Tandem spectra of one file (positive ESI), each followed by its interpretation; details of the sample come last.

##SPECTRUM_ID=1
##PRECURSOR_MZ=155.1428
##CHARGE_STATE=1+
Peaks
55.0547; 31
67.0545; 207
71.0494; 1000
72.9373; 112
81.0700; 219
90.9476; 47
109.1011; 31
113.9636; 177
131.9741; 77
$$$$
Ion C10H19O+, likely [M+H]+ of C10H18O; structure open. Estimated probability 0.97. Elutes at 298 s.
Ranked candidates for C10H18O [M+H]+: Linalool, C=CC(C)(O)CCC=C(C)C, p=32%; something else, p=68%

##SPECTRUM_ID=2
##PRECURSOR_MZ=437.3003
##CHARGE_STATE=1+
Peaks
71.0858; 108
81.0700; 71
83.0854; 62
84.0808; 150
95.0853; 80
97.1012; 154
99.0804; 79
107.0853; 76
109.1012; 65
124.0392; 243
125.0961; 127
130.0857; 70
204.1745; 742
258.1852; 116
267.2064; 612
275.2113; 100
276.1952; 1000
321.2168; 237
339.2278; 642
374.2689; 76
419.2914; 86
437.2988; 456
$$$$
Assigned ions: 339.2278 C18H31N2O4+, 276.1952 C17H26NO2+, 204.1745 C14H22N+. Ion formula probably C24H41N2O5+. Estimated probability 0.64. Elutes at 298 s.

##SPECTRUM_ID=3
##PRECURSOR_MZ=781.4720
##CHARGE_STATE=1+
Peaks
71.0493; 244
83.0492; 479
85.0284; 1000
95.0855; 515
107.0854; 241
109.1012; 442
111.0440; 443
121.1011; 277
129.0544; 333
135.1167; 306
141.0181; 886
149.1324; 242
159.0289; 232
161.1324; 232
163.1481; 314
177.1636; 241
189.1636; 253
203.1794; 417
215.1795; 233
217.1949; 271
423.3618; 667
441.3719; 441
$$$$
Assigned ions: 141.0181 C6H5O4+, 85.0284 C4H5O2+. Ion C42H69O13+, likely [M+H]+ of C42H68O13; structure open. Estimated probability 0.91. Elutes at 300 s.

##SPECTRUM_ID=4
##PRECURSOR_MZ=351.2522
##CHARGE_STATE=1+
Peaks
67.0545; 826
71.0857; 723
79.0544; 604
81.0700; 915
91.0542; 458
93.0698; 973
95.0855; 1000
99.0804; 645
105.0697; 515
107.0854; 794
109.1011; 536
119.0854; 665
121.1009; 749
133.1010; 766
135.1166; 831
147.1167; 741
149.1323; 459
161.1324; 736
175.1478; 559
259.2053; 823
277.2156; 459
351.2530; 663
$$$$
Fragments: 259.2053 C18H27O+, 135.1166 C10H15+, 95.0855 C7H11+, 93.0698 C7H9+, 81.0700 C6H9+, 67.0545 C5H7+. The ion is C21H35O4+. Estimated probability 1.00. Elutes at 300 s.

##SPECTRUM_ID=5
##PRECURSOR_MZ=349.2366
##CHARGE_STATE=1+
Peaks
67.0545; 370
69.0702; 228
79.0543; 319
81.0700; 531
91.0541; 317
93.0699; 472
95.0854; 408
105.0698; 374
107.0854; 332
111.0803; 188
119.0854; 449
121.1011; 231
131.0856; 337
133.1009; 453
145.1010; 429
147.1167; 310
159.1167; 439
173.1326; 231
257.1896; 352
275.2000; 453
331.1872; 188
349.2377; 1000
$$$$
Fragment formulas: 275.2000 C18H27O2+, 133.1009 C10H13+, 93.0699 C7H9+, 81.0700 C6H9+. The ion is C21H33O4+. Estimated probability 1.00. Elutes at 303 s.
Ranked candidates for C21H34O5 [M+H-H2O]+: CCC=CCC1C(=O)C=CC1CCCCCCCC(=O)OCC(O)CO, p=38%; something else, p=62%

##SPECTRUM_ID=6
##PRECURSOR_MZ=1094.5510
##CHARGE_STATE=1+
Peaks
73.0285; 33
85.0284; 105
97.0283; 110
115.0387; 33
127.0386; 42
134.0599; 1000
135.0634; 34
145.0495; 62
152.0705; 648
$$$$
Peaks explained: 152.0705 C8H10NO2+, 134.0599 C8H8NO+, 97.0283 C5H5O2+, 85.0284 C4H5O2+. The ion is C55H84NO21+. Class: Prenol lipids. Estimated probability 0.92. Elutes at 304 s.

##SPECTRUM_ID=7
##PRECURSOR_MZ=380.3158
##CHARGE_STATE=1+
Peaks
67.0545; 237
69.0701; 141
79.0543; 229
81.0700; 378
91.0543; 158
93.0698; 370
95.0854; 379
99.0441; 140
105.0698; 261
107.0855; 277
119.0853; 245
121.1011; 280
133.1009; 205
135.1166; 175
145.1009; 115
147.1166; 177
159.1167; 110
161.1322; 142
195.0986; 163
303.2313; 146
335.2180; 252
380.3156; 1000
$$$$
Main product ions: 121.1011 C9H13+, 107.0855 C8H11+, 105.0698 C8H9+, 95.0854 C7H11+, 93.0698 C7H9+, 81.0700 C6H9+. The ion is C23H42NO3+. Estimated probability 0.99. Elutes at 305 s.

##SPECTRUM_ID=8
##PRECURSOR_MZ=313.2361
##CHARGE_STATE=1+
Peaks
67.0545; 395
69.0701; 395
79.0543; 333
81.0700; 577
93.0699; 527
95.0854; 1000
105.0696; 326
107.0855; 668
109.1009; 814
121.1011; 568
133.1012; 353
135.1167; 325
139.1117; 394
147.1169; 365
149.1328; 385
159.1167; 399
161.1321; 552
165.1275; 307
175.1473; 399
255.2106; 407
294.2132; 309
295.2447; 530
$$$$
Assigned ions: 121.1011 C9H13+, 109.1009 C8H13+, 107.0855 C8H11+, 95.0854 C7H11+, 93.0699 C7H9+, 81.0700 C6H9+. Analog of FA 18:1;O2; mass difference -2.0157, -H2. Ion C18H33O4+, neutral C18H32O4. The scaffold is a hypothesis. Elutes at 306 s.

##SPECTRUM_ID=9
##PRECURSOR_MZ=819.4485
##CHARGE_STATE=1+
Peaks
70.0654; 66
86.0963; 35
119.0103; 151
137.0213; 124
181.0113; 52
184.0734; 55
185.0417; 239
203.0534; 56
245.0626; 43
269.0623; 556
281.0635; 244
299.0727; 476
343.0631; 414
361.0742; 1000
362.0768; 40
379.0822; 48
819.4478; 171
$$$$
Main product ions: 361.0742 C12H18NaO11+, 299.0727 C11H16NaO8+, 269.0623 C10H14NaO7+. Ion C42H68NaO14+, likely [M+Na]+ of C42H68O14; structure open. Class: Prenol lipids. Estimated probability 0.99. Elutes at 308 s.
Ranked candidates for C42H68O14 [M+Na]+: Soyasaponin III, CC1(C)CC(O)C2(C)CCC3(C)C(=CCC4C5(C)CCC(OC6OC(C(=O)O)C(O)C(O)C6OC6OC(CO)C(O)C(O)C6O)C(C)(CO)C5CCC43C)C2C1, p=47%; CC1(C)CCC2(CO)C(O)CC3(C)C(=CCC4C5(C)CCC(OC6OC(C(=O)O)C(O)C(O)C6OC6OC(CO)C(O)C(O)C6O)C(C)(C)C5CCC43C)C2C1, p=5%; CC1(C)CCC2(C(=O)O)CCC3(C)C(CCC4C5(C)CCCC(C)(OC6OC(C(=O)O)C(O)C(O)C6OC6OC(CO)C(O)C(O)C6O)C5CCC43C)C2(C)C1, p=4%; something else, p=44%

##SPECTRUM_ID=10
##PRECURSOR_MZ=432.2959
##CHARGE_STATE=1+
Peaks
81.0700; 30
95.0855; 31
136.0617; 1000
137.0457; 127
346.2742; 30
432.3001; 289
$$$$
Fragments: 137.0457 C5H5N4O+, 136.0617 C5H6N5+. Ion C23H38N5O3+, likely [M+H]+ of C23H37N5O3; structure open. Estimated probability 0.92. Elutes at 310 s.
Ranked candidates for C23H37N5O3 [M+H]+: 10-(6-aminopurin-9-yl)-8-oxooctadecanoic acid, CCCCCCCCC(CC(=O)CCCCCCC(=O)O)n1cnc2c(N)ncnc21, p=6%; O=C(O)CCCCCCCCCCCCCCCCC(=O)Nc1ncnc2nc[nH]c12 (in silico), p=6%; 9-(6-aminopurin-9-yl)-8-oxooctadecanoic acid, CCCCCCCCCC(C(=O)CCCCCCC(=O)O)n1cnc2c(N)ncnc21, p=3%; something else, p=85%

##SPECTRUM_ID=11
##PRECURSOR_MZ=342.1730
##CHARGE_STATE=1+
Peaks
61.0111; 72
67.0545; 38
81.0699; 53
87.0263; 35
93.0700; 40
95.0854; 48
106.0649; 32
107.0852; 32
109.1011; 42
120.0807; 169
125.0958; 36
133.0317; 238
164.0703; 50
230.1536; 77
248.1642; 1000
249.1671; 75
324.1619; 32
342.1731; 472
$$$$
Fragment formulas: 248.1642 C15H22NO2+, 133.0317 C5H9O2S+, 120.0807 C8H10N+. Ion formula probably C17H28NO4S+. Estimated probability 0.59. Elutes at 313 s.

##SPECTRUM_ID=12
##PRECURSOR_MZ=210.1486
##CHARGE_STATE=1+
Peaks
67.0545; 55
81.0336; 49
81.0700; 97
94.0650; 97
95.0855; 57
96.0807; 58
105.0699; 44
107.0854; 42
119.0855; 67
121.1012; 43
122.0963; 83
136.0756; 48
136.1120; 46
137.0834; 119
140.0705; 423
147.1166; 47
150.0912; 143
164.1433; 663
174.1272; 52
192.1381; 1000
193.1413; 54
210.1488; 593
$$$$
Fragment formulas: 192.1381 C12H18NO+, 164.1433 C11H18N+, 150.0912 C9H12NO+, 140.0705 C7H10NO2+. Ion C12H20NO2+, likely [M+H]+ of C12H19NO2; structure open. Estimated probability 0.82. Elutes at 315 s.

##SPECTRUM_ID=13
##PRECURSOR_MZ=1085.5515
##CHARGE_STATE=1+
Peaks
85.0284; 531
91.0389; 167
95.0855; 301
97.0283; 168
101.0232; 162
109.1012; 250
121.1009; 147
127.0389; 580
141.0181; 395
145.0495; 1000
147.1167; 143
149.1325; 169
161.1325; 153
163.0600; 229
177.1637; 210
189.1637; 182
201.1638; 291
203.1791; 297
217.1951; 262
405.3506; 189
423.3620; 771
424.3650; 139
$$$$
Main product ions: 423.3620 C30H47O+, 145.0495 C6H9O4+. The ion is C54H85O22+. Estimated probability 0.98. Elutes at 315 s.

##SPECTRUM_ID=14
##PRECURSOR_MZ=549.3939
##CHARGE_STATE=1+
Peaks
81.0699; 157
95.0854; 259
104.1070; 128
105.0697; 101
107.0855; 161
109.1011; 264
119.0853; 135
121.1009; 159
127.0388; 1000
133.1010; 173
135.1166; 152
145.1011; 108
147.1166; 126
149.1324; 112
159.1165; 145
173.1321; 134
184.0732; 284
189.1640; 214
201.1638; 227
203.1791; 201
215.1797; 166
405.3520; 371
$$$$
Main product ions: 405.3520 C30H45+, 127.0388 C6H7O3+. The ion is C36H53O4+. Estimated probability 0.94. Elutes at 318 s.

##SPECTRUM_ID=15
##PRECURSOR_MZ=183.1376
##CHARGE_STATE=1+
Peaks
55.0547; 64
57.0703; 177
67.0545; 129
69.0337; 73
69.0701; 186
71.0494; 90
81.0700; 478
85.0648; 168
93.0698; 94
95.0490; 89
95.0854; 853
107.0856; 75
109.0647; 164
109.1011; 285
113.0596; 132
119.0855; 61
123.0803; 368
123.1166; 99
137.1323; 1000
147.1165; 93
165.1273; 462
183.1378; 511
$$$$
Main product ions: 165.1273 C11H17O+, 137.1323 C10H17+, 95.0854 C7H11+, 81.0700 C6H9+. Ion C11H19O2+, likely [M+H]+ of C11H18O2; structure open. Estimated probability 0.86. Elutes at 320 s.

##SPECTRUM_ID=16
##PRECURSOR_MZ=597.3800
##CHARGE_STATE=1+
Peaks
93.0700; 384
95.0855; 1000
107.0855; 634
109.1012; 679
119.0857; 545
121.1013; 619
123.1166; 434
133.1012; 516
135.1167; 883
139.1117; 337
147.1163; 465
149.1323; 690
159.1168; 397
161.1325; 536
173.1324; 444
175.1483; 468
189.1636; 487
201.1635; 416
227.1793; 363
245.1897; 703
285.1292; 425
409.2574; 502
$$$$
Fragment formulas: 245.1897 C17H25O+, 135.1167 C10H15+, 95.0855 C7H11+. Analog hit: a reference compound | CC(=O)OCC1(C)C(OC(C)=O)CCC2(C)CC3CCC4C(=CC(=O)C5C(C)(C)C(OC(C)=O)CCC45C)CC3(C)CC21 | [M+H]+ | delta -2.0157 | -H2. Ion C36H53O7+, neutral C36H52O7. Reads as two fewer hydrogens (one more ring or double bond). The formula is firmer than the structure. Elutes at 321 s.

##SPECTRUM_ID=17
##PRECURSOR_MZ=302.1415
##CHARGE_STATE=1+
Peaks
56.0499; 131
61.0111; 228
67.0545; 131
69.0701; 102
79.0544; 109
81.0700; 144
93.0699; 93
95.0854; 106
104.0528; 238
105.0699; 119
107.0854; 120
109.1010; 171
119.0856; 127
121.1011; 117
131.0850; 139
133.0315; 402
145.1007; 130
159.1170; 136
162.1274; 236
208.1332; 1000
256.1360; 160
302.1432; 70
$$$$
Ion C14H24NO4S+, likely [M+H]+ of C14H23NO4S; structure open. Class: Carboxylic acids and derivatives. Estimated probability 0.88. Elutes at 324 s.

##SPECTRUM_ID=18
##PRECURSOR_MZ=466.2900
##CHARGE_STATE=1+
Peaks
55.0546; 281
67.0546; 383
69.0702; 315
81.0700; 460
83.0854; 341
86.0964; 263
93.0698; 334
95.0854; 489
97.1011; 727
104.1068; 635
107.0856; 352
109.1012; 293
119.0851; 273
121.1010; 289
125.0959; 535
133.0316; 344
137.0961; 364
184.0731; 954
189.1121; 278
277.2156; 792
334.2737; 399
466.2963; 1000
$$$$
Main product ions: 184.0731 C5H15NO4P+, 125.0959 C8H13O+, 104.1068 C5H14NO+, 97.1011 C7H13+, 95.0854 C7H11+, 81.0700 C6H9+. Fragments are those of a lysophosphatidylcholine. Mass fits LPC 14:1, C22H44NO7P, as [M+H]+. Elutes at 324 s.

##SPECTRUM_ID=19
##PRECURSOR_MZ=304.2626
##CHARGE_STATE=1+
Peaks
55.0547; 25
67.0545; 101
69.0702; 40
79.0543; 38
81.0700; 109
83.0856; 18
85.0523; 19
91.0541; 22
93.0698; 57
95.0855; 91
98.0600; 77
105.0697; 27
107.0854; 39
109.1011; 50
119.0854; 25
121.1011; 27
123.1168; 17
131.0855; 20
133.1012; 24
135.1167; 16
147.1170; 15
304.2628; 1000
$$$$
Fragments: 95.0855 C7H11+, 81.0700 C6H9+, 67.0545 C5H7+. Ion formula probably C20H34NO+. Estimated probability 0.59. Elutes at 329 s.
Ranked candidates for C20H33NO [M+H]+: CCC=CCC=CCC=CCCCCCCCC1=NCCO1 (in silico), p=12%; something else, p=88%

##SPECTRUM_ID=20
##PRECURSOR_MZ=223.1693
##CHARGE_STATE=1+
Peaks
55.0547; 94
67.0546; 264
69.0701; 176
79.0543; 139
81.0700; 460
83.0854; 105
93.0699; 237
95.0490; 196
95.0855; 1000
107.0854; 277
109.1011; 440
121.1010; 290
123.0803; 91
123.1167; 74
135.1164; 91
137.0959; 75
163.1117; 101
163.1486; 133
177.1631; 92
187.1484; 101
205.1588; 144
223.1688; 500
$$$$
Peaks explained: 121.1010 C9H13+, 109.1011 C8H13+, 107.0854 C8H11+, 95.0855 C7H11+, 81.0700 C6H9+, 67.0546 C5H7+. Level 3: related to the [M+H]+ ion of b-Caryophyllene oxide, C=C1CCC2OC2(C)CCC2C1CC2(C)C, with +O -CH2 (+1.9793 Da). Ion C14H23O2+, neutral C14H22O2. Treat the relationship as a lead only. Elutes at 330 s.

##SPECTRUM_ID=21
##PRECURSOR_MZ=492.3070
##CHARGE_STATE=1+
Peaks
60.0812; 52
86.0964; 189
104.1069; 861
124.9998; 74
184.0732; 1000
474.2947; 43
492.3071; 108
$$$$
Peaks explained: 184.0732 C5H15NO4P+, 104.1069 C5H14NO+. LPC 16:2, C24H46NO7P, [M+H]+; lysophosphatidylcholine by its class-specific fragments. Elutes at 331 s.

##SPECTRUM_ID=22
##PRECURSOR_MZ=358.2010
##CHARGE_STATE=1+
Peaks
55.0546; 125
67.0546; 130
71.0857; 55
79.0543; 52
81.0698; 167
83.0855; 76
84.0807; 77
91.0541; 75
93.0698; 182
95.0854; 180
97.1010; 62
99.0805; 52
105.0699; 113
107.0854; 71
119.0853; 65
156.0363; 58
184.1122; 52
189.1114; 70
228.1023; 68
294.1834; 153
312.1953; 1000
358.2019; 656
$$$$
Assigned ions: 312.1953 C20H26NO2+, 93.0698 C7H9+. The ion is C21H28NO4+. Estimated probability 0.99. Elutes at 331 s.

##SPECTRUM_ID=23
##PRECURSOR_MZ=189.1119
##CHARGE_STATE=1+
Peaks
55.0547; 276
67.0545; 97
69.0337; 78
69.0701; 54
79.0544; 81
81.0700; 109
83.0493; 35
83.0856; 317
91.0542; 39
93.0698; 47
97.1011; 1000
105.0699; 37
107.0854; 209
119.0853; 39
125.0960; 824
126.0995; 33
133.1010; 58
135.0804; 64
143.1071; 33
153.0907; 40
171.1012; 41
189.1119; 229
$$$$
Fragments: 125.0960 C8H13O+, 97.1011 C7H13+. The ion is C9H17O4+. Class: Fatty Acyls. Estimated probability 1.00. Elutes at 333 s.

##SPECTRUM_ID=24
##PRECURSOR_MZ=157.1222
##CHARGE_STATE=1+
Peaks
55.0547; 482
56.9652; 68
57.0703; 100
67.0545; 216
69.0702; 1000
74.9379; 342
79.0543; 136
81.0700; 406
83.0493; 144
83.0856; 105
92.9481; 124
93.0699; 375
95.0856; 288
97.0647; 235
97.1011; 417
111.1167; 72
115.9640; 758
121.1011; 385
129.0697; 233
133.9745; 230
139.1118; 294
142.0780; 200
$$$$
Fragment formulas: 97.1011 C7H13+, 69.0702 C5H9+, 55.0547 C4H7+. The ion is C9H17O2+. Class: Lactones. Estimated probability 1.00. Elutes at 334 s.
Ranked candidates for C9H16O2 [M+H]+: Delta-nonalactone, CCCCC1CCCC(=O)O1, p=35%; -Nonanolactone, CCCCCC1CCC(=O)O1, p=9%; 3-Methyl-4-octanolide, CCCCC1OC(=O)CC1C, p=8%; 4-hexyloxetan-2-one, CCCCCCC1CC(=O)O1, p=4%; something else, p=44%

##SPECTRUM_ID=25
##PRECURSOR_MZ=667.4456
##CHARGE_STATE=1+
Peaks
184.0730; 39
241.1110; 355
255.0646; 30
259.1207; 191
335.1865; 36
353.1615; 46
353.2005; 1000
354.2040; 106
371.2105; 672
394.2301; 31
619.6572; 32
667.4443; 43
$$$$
No confident match or formula. Elutes at 335 s.

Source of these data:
Source given for the study: C57BL/6N
MS platform: Q Exactive
Method: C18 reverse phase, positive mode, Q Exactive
Material: control food
Latitude and longitude as deposited: 42.06 N, 87.67 W
Extract: methanol-water (1:1)
Time: pre sleep deprivation
Study: ONR Primary - Stool
Tags: sleep, GNPS, ONR, Stool, Metabolomics
